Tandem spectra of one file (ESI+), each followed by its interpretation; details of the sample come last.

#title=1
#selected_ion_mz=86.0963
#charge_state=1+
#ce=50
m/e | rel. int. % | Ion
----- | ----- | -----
86.0964 | 100 | C5H12N+ (precursor)
69.0698 | 22 | C5H9+ (loss of NH3)
69.0334 | 3 | 
68.0493 | 3 | 
58.0650 | 5 | C3H8N+ (loss of C2H4)
57.0573 | 5 | 
44.0494 | 77 | C2H6N+ (loss of C3H6)
43.0542 | 21 | C3H7+ (loss of C2H5N)
42.0337 | 4 | C2H4N+ (loss of C3H8)
41.0385 | 20 | C3H5+ (loss of C2H7N)
Interpretation: The ion is C5H12N+. Possibly formed in the source. Estimated probability 1.00. Elutes at 8.0 min.

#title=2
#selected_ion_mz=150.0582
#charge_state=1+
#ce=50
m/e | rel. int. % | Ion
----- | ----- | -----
150.0587 | 4 | C5H12NO2S+ (precursor)
133.0318 | 26 | C5H9O2S+ (loss of NH3)
104.0528 | 44 | C4H10NS+ (loss of CH2O2)
102.0550 | 11 | C4H8NO2+ (loss of CH4S)
87.0261 | 10 | C4H7S+ (loss of CH5NO2)
85.0285 | 4 | C4H5O2+ (loss of CH7NS)
84.0444 | 6 | C4H6NO+ (loss of CH6OS)
74.0600 | 5 | C3H8NO+ (loss of C2H4OS)
74.0237 | 8 | C2H4NO2+ (loss of C3H8S)
61.0106 | 71 | C2H5S+ (loss of C3H7NO2)
56.0494 | 100 | C3H6N+ (loss of C2H6O2S)
Interpretation: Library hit: Methionine; C5H11NO2S; [M+H]+; CSCCC(N)C(=O)O. Compound class: Organic acids and derivatives > Carboxylic acids and derivatives. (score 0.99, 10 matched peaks). Elutes at 8.0 min.

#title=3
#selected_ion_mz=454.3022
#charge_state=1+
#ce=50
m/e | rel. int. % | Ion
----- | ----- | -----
244.1659 | 31 | C11H22N3O3+
183.1504 | 9 | 
147.1130 | 6 | C6H15N2O2+
130.0864 | 7 | C6H12NO2+
129.1024 | 11 | C6H13N2O+
84.0809 | 13 | C5H10N+
70.0650 | 100 | C4H8N+
Interpretation: The ion is C22H40N5O5+. Class: Polypeptides. Estimated probability 1.00. Elutes at 8.0 min.

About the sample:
Mass spectrometer: Thermo Orbitrap Exploris 240
Run type: pooled QC
This injection: material: Bacterial cells
Data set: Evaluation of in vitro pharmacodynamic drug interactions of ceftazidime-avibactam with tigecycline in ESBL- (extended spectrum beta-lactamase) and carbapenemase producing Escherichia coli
